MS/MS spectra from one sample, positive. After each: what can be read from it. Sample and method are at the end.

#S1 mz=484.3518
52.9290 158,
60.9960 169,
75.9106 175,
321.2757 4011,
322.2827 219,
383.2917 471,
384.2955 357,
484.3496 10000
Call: No annotation. Elutes at 462 s.

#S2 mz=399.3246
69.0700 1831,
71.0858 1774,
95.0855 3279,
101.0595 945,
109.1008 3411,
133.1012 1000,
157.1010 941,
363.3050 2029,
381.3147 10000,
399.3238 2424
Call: Ion formula C27H43O2+; adduct and structure open. Likely class: Steroids and steroid derivatives. (p = 0.99). Elutes at 466 s.
Peaks:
- 399.3238 precursor
- 381.3147 C27H41O+ (H2O lost)
- 363.3050 C27H39+ (2 H2O lost)
- 157.1010 C12H13+
- 133.1012 C10H13+
- 109.1008 C8H13+
- 101.0595 C5H9O2+
- 95.0855 C7H11+
- 71.0858 C5H11+
- 69.0700 C5H9+

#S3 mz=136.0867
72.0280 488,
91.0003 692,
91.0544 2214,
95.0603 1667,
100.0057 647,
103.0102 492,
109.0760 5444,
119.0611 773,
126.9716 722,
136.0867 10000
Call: Ion formula C7H10N3+; adduct and structure open. (p = 1.00). Elutes at 464 s.
Peaks:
- 136.0867 precursor
- 119.0611 C7H7N2+ (NH3 lost)
- 109.0760 C6H9N2+ (HCN lost)
- 95.0603 C5H7N2+ (C2H3N lost)

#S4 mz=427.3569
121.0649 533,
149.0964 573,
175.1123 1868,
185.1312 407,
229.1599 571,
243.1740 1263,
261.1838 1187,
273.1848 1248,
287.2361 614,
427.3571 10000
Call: Ion formula C29H47O2+; adduct and structure open. (p = 0.99). Elutes at 467 s.
Peaks:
- 427.3571 precursor
- 287.2361 C20H31O+ (C9H16O lost)
- 273.1848 C18H25O2+ (C11H22 lost)
- 261.1838 C17H25O2+ (C12H22 lost)
- 243.1740 C17H23O+ (C12H24O lost)
- 229.1599 C16H21O+ (C13H26O lost)
- 175.1123 C12H15O+
- 149.0964 C10H13O+
- 121.0649 C8H9O+

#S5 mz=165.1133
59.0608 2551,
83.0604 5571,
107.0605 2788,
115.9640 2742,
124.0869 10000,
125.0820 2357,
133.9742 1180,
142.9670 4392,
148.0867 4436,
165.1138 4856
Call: Ion formula C8H13N4+; adduct and structure open. (p = 1.00). Elutes at 458 s.
Peaks:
- 165.1138 precursor
- 148.0867 C8H10N3+ (NH3 lost)
- 125.0820 C5H9N4+ (C3H4 lost)
- 124.0869 C6H10N3+ (C2H3N lost)
- 107.0605 C6H7N2+ (C2H6N2 lost)
- 83.0604 C4H7N2+ (C4H6N2 lost)
- 59.0608 C2H7N2+ (C6H6N2 lost)

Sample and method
Organism: Rattus norvegicus
MS platform: maXis
Method: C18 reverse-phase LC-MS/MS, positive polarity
Material: feces
Project: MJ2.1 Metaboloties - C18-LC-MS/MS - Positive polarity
